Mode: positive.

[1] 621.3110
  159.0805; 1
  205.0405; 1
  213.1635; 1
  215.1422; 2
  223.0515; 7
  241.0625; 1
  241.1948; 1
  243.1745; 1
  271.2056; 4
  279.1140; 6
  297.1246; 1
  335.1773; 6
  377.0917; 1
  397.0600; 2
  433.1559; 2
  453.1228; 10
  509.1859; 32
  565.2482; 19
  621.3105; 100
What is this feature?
Ion C33H51O7P2+, likely [M+H]+ of C33H50O7P2; structure open. Observed at 4.8 min.
Structure candidates for C33H50O7P2 [M+H]+, most likely first: CC(C)(C)c1ccc(OP2OCC3(CO2)COP(=O)(Oc2ccc(C(C)(C)C)cc2C(C)(C)C)OC3)c(C(C)(C)C)c1 30% | CC(C)(C)c1ccc(OP2(=O)OCC3(CO2)COP(=O)(c2ccc(C(C)(C)C)cc2C(C)(C)C)OC3)c(C(C)(C)C)c1 (in silico) 4% | other 66%
Annotated peaks: 621.3105 C33H51O7P2+ precursor | 565.2482 C29H43O7P2+ loss of C4H8 | 509.1859 C25H35O7P2+ | 453.1228 C21H27O7P2+ | 433.1559 C19H31O7P2+ | 397.0600 C17H19O7P2+ | 271.2056 C19H27O+ | 215.1422 C15H19O+

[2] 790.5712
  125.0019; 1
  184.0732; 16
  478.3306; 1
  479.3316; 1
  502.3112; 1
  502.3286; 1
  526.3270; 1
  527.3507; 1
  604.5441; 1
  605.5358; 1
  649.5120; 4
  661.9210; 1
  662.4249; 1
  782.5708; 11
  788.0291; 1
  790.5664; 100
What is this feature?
Level 3: PC O-38:7 | C46H80NO7P | [M+H]+. Observed at 6.1 min.
Annotated peaks: 526.3270 C28H49NO6P+ | 502.3112 C29H45NO4P+ | 479.3316 C28H48O4P+ | 478.3306 C24H49NO6P+ | 184.0732 C5H15NO4P+

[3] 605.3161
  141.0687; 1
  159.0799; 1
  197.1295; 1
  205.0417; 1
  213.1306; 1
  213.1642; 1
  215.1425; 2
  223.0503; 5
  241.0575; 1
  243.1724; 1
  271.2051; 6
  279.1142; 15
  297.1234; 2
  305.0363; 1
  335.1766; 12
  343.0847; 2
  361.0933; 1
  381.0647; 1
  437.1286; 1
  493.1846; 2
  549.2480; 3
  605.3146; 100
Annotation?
Level 2: Bis (2,4-di-tert-butylphenyl) pentaerythritol diphosphite | C33H50O6P2 | [M+H]+ | c1cc(OP2OCC3(COP(Oc4ccc(C(C)(C)C)cc4C(C)(C)C)OC3)CO2)c(C(C)(C)C)cc1C(C)(C)C. Observed at 7.4 min.
Annotated peaks: 605.3146 C33H51O6P2+ precursor | 271.2051 C19H27O+ | 223.0503 C4H17O6P2+ | 215.1425 C15H19O+ | 213.1642 C16H21+ | 159.0799 C11H11O+

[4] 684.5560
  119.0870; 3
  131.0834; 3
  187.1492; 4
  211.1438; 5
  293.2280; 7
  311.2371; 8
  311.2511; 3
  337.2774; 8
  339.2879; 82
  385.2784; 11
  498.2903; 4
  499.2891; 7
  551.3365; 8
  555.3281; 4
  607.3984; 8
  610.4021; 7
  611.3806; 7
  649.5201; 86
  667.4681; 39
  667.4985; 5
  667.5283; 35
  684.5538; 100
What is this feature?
Ion C43H74NO5+, likely [M+NH4]+ of C43H70O5; structure open. Observed at 7.5 min.
Annotated peaks: 684.5538 C43H74NO5+ precursor | 667.5283 C43H71O5+ loss of NH3 | 649.5201 C43H69O4+ loss of H2O + NH3 | 339.2879 C21H39O3+ | 311.2371 C22H31O+ | 293.2280 C22H29+ | 187.1492 C14H19+

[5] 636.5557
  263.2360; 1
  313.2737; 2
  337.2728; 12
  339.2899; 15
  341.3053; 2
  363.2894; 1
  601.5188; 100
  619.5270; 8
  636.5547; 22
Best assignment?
Ion C39H74NO5+, likely [M+NH4]+ of C39H70O5; structure open. Likely class: Glycerolipids. Observed at 7.8 min.
Annotated peaks: 636.5547 C39H74NO5+ precursor | 619.5270 C39H71O5+ loss of NH3 | 601.5188 C39H69O4+ loss of H2O + NH3 | 339.2899 C21H39O3+ | 337.2728 C21H37O3+

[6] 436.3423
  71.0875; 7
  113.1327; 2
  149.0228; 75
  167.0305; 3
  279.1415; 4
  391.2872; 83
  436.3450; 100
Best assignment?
Ion C26H46NO4+, likely [M+NH4]+ of C26H42O4; structure open. Observed at 8.3 min.
Annotated peaks: 436.3450 C26H46NO4+ precursor | 391.2872 C24H39O4+ loss of C2H7N | 149.0228 C8H5O3+

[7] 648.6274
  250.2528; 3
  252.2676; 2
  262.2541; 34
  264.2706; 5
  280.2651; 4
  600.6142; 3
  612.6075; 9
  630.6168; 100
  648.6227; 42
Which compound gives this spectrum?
Composition C42H82NO3+; not identified further. Likely class: Sphingolipids. Observed at 8.6 min.
Annotated peaks: 648.6227 C42H82NO3+ precursor | 630.6168 C42H80NO2+ loss of H2O | 612.6075 C42H78NO+ loss of 2 H2O | 264.2706 C18H34N+ | 262.2541 C18H32N+

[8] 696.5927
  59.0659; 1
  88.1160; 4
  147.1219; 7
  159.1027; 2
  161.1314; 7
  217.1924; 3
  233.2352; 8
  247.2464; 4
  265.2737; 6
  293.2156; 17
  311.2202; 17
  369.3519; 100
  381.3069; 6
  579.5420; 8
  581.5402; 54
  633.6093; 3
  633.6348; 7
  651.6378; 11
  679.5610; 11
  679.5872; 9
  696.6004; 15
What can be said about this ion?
Composition C45H78NO4+; not identified further. Observed at 8.8 min.
Annotated peaks: 696.6004 C45H78NO4+ precursor | 369.3519 C27H45+ | 311.2202 C18H31O4+ | 293.2156 C21H27N+•

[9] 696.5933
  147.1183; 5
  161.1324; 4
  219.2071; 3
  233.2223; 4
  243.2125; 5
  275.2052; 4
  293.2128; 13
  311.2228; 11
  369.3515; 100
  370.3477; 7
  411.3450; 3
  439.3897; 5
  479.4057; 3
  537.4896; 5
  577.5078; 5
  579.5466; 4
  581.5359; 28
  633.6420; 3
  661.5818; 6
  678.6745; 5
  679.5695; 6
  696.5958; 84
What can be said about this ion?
Composition C45H78NO4+; not identified further. Observed at 9.0 min.
Annotated peaks: 696.5958 C45H78NO4+ precursor | 679.5695 C45H75O4+ loss of NH3 | 537.4896 C34H65O4+ | 370.3477 C26H44N+ | 369.3515 C27H45+ | 311.2228 C18H31O4+ | 293.2128 C18H29O3+ | 243.2125 C18H27+ | 161.1324 C12H17+

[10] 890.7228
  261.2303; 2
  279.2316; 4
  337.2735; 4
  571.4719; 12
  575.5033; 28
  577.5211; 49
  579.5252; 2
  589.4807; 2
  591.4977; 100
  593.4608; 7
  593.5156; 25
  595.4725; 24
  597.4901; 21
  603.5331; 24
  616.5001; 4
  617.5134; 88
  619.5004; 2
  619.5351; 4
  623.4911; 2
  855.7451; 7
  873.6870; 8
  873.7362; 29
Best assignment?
triacylglycerol; TG 54:9; C57H92O6; [M+NH4]+. Observed at 9.5 min.
Annotated peaks: 617.5134 C39H69O5+ | 603.5331 C39H71O4+ | 597.4901 C39H65O4+ | 595.4725 C39H63O4+ | 593.5156 C37H69O5+ | 593.4608 C39H61O4+ | 591.4977 C37H67O5+ | 577.5211 C37H69O4+ | 575.5033 C37H67O4+ | 571.4719 C37H63O4+ | 337.2735 C21H37O3+ | 279.2316 C18H31O2+

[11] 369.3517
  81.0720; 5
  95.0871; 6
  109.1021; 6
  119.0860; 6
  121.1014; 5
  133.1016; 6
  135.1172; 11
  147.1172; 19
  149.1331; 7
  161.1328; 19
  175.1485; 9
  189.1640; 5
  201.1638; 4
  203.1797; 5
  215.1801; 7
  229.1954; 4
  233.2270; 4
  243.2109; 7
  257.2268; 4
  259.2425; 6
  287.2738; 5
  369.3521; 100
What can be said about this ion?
Composition C27H45+; not identified further. Likely class: Steroids and steroid derivatives. Observed at 10.6 min.
Annotated peaks: 369.3521 C27H45+ precursor | 287.2738 C21H35+ loss of C6H10 | 259.2425 C19H31+ | 257.2268 C19H29+ | 243.2109 C18H27+ | 233.2270 C17H29+ | 229.1954 C17H25+ | 215.1801 C16H23+ | 203.1797 C15H23+ | 201.1638 C15H21+ | 189.1640 C14H21+ | 175.1485 C13H19+ | 161.1328 C12H17+ | 149.1331 C11H17+ | 147.1172 C11H15+ | 135.1172 C10H15+ | 133.1016 C10H13+ | 121.1014 C9H13+ | 119.0860 C9H11+ | 109.1021 C8H13+

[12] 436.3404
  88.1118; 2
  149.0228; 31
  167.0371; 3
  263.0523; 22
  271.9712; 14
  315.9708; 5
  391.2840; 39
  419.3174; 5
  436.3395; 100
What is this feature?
Ion C26H46NO4+, likely [M+NH4]+ of C26H42O4; structure open. Observed at 14.7 min.
Annotated peaks: 436.3395 C26H46NO4+ precursor | 419.3174 C26H43O4+ loss of NH3 | 391.2840 C24H39O4+ loss of C2H7N | 149.0228 C8H5O3+

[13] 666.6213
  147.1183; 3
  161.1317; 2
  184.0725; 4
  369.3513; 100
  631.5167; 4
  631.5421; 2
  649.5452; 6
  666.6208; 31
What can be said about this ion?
[M+NH4]+ of CE 18:2, C45H76O2 (rule-based lipid annotation). Double-bond position and branching are not determined. Observed at 16.9 min.
Annotated peaks: 666.6208 C45H80NO2+ precursor | 369.3513 C27H45+

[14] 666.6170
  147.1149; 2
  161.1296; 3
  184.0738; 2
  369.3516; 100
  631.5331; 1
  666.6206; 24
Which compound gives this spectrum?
cholesteryl ester; CE 18:2; C45H76O2; [M+NH4]+. Observed at 17.3 min.
Annotated peaks: 666.6206 C45H80NO2+ precursor | 369.3516 C27H45+

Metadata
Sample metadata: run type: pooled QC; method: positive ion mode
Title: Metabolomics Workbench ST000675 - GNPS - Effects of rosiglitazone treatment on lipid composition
